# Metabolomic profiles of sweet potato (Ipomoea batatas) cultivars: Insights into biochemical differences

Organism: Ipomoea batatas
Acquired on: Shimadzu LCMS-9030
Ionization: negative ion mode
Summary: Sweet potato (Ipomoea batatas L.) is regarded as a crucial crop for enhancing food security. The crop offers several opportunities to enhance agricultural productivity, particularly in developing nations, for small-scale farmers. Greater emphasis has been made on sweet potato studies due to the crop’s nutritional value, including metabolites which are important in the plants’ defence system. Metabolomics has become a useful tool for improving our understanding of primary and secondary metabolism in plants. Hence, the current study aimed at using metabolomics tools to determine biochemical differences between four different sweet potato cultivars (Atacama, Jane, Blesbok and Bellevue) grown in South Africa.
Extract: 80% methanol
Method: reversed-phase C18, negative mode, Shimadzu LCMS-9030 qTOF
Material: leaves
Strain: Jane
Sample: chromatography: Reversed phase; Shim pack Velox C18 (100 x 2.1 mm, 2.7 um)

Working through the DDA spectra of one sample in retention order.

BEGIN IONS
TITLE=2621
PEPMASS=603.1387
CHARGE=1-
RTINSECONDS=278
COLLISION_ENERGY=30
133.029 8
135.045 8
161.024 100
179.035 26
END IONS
Composition C28H27O15-; not identified further. Confidence 0.96.
Peak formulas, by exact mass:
- 133.029 = C8H5O2-
- 135.045 = C8H7O2-
- 161.024 = C9H5O3-
- 179.035 = C9H7O4-

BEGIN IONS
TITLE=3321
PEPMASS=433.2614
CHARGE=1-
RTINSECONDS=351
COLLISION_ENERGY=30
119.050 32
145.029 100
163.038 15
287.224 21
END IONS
Composition C25H37O6-; not identified further. Confidence 1.00.
Peak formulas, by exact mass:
- 119.050 = C8H7O-
- 145.029 = C9H5O2-

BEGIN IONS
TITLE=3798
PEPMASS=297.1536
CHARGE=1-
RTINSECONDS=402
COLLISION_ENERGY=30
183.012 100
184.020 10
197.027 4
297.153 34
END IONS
C16H25O3S-; most likely C16H26O3S as [M-H]-. No structure assigned. Class: Benzene and substituted derivatives. Confidence 1.00.
Peak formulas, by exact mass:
- 183.012 = C8H7O3S- loss of C8H18
- 197.027 = C9H9O3S- loss of C7H16
- 297.153 = C16H25O3S- precursor
Chance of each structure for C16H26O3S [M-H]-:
- 4-decan-3-ylbenzenesulfonic acid, CCCCCCCC(CC)c1ccc(S(=O)(=O)O)cc1 19%
- 4-decan-2-ylbenzenesulfonic acid, CCCCCCCCC(C)c1ccc(S(=O)(=O)O)cc1 7%
- 4-decylbenzenesulfonic acid, CCCCCCCCCCc1ccc(S(=O)(=O)O)cc1 5%
- 4-decan-5-ylbenzenesulfonic acid, CCCCCC(CCCC)c1ccc(S(=O)(=O)O)cc1 4%
- C10-LAS, CCCCCCC(CCC)c1ccc(S(=O)(=O)O)cc1 4%
- not listed 61%

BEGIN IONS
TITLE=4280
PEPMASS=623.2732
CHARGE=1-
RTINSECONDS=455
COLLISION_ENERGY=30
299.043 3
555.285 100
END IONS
C26H48NaO13S-; most likely C25H48O11S as [M-H+HCOONa]-. No structure assigned. Class: Glycerolipids. Another ion of the same compound would help confirm this. Confidence 0.92.
Peak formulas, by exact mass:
- 555.285 = C25H47O11S- loss of CHNaO2

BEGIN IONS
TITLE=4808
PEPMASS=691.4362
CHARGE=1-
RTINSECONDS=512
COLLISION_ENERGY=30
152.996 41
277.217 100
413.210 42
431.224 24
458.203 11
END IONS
PA 18:3_18:3, C39H65O8P, [M-H]-; phosphatidic acid by its class-specific fragments. Chain lengths come from the fragments; sn-positions and double-bond positions are open.
Peak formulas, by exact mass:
- 152.996 = C3H6O5P-
- 277.217 = C18H29O2-
- 413.210 = C21H34O6P-

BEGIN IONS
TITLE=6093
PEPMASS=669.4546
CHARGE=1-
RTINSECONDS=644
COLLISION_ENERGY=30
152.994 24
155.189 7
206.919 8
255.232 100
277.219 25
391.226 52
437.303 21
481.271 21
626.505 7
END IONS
Composition C37H66O8P-; not identified further. Class: Glycerophospholipids. Confidence 1.00.
Peak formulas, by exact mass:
- 255.232 = C16H31O2-
- 391.226 = C19H36O6P-
- 437.303 = C22H46O6P-
- 481.271 = C26H42O6P- loss of C11H24O2
